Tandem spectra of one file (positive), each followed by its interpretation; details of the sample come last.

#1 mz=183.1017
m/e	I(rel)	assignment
81.0700	0.16	C6H9+
93.0699	0.35	C7H9+
95.0491	0.07	C6H7O+
95.0855	0.38	C7H11+
97.0648	0.41	C6H9O+
99.0440	0.57	C5H7O2+
109.0648	0.07	C7H9O+
109.1012	0.19	C8H13+
119.0855	0.25	C9H11+
123.0804	0.70
125.0597	1.00	C7H9O2+
127.0753	0.12	C7H11O2+
137.0960	0.62	C9H13O+
141.0909	0.10	C8H13O2+
147.0804	0.31	C10H11O+
155.1066	0.23	C9H15O2+
165.0910	0.86	C10H13O2+
183.1015	0.41	C10H15O3+ (precursor)
Assignment: Composition C10H15O3+; not identified further. Eluted at 202 s.

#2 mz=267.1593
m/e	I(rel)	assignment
85.0649	0.06	C5H9O+
89.0598	0.22
99.0441	0.11	C5H7O2+
109.0649	0.17	C7H9O+
117.0547	1.00	C5H9O3+
121.0648	0.06	C8H9O+
123.0805	0.07
133.0859	0.12
139.0753	0.07	C8H11O2+
149.0961	0.08
161.0960	0.06	C11H13O+
167.1067	0.06	C10H15O2+
173.0961	0.11	C12H13O+
189.1273	0.09	C13H17O+
191.1066	0.09	C12H15O2+
209.1171	0.22	C12H17O3+
231.1375	0.11	C15H19O2+
249.1483	0.11	C15H21O3+
Assignment: Composition C15H23O4+; not identified further. Eluted at 202 s.

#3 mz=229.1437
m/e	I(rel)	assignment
93.0699	0.04
95.0492	1.00	C6H7O+
95.0855	0.04	C7H11+
99.0441	0.40	C5H7O2+
109.0648	0.15	C7H9O+
112.0869	0.05
123.0804	0.04
133.1012	0.04
135.0804	0.08
151.0754	0.06	C9H11O2+
151.1117	0.06	C10H15O+
153.0910	0.31	C9H13O2+
165.0546	0.04
165.0910	0.03
169.1223	0.13	C10H17O2+
193.0859	0.03
193.1224	0.03
211.1327	0.04
Assignment: C12H21O4+; most likely C12H20O4 as [M+H]+. No structure assigned. Eluted at 203 s.

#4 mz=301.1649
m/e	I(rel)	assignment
83.0493	0.06	C5H7O+
85.0649	0.05	C5H9O+
86.0966	0.15
87.0998	0.06
95.0492	1.00	C6H7O+
99.0441	0.28	C5H7O2+
109.0649	0.21	C7H9O+
113.0597	0.06	C6H9O2+
123.0804	0.07
153.0911	0.54	C9H13O2+
165.0911	0.06	C10H13O2+
183.1018	0.12	C10H15O3+
205.1224	0.05	C13H17O2+
207.1017	0.12	C12H15O3+
219.1373	0.05	C14H19O2+
247.1332	0.08	C15H19O3+
265.1435	0.13	C15H21O4+
283.1543	0.08	C15H23O5+
Assignment: The ion is best explained as C15H25O6+. Eluted at 205 s.

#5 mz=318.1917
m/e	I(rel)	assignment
83.0493	0.12	C5H7O+
95.0492	1.00	C6H7O+
99.0441	0.52	C5H7O2+
107.0856	0.11	C8H11+
109.0649	0.35	C7H9O+
116.0529	0.13
123.0805	0.09
153.0911	0.94	C9H13O2+
165.0911	0.13	C10H13O2+
167.1068	0.15	C10H15O2+
183.1016	0.31	C10H15O3+
205.1225	0.13	C13H17O2+
207.1017	0.23	C12H15O3+
247.1331	0.27	C15H19O3+
265.1433	0.45	C15H21O4+
283.1177	0.15
283.1537	0.43	C15H23O5+
301.1639	0.18	C15H25O6+
Assignment: Composition C15H28NO6+; not identified further. Eluted at 206 s.

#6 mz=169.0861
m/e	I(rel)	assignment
79.0544	0.10	C6H7+
81.0700	0.48	C6H9+
85.0649	0.02
93.0699	0.04
95.0492	0.04
95.0855	0.17	C7H11+
97.0648	0.10	C6H9O+
99.0440	0.08	C5H7O2+
105.0699	0.04
107.0855	0.05	C8H11+
109.0648	1.00	C7H9O+
111.0440	0.26	C6H7O2+
111.0804	0.09	C7H11O+
113.0960	0.03
123.0804	0.43
141.0909	0.62	C8H13O2+
151.0754	0.20	C9H11O2+
169.0861	0.09	C9H13O3+ (precursor)
Assignment: Composition C9H13O3+; not identified further. Eluted at 207 s.

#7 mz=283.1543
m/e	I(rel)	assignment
95.0492	1.00	C6H7O+
99.0441	0.97	C5H7O2+
107.0856	0.28	C8H11+
109.0649	0.48	C7H9O+
123.0805	0.31
145.1011	0.26
153.0910	0.36	C9H13O2+
159.1169	0.27	C12H15+
165.0908	0.28	C10H13O2+
187.1118	0.34	C13H15O+
189.0910	0.42	C12H13O2+
205.1222	0.38	C13H17O2+
207.1014	0.37	C12H15O3+
219.1378	0.30	C14H19O2+
229.1224	0.36	C15H17O2+
247.1329	0.78	C15H19O3+
265.1442	0.41	C15H21O4+
283.1516	0.52	C15H23O5+ (precursor)
Assignment: Composition C15H23O5+; not identified further. Eluted at 207 s.

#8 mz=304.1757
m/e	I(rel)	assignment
95.0492	0.08	C6H7O+
99.0440	0.10	C5H7O2+
101.0598	0.18	C5H9O2+
111.0804	0.08	C7H11O+
113.0597	0.09	C6H9O2+
125.0597	1.00	C7H9O2+
127.0753	0.30	C7H11O2+
129.0546	0.09	C6H9O3+
139.0753	0.15	C8H11O2+
191.1067	0.09	C12H15O2+
205.1223	0.14	C13H17O2+
209.1173	0.39	C12H17O3+
215.1069	0.10	C14H15O2+
233.1172	0.18	C14H17O3+
251.1279	0.83	C14H19O4+
269.1028	0.08
269.1383	0.58	C14H21O5+
287.1485	0.14	C14H23O6+
Assignment: C14H26NO6+; most likely C14H22O6 as [M+NH4]+. No structure assigned. Eluted at 207 s.

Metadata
Source given for the study: environmental samples
Acquired on: Q Exactive
Preparation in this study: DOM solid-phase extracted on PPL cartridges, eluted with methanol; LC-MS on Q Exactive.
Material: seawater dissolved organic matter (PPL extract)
Setting: water depth 12 m
Extract: PPL solid-phase extraction, methanol
Dataset: DOM - Patagonia Fjord
Tags: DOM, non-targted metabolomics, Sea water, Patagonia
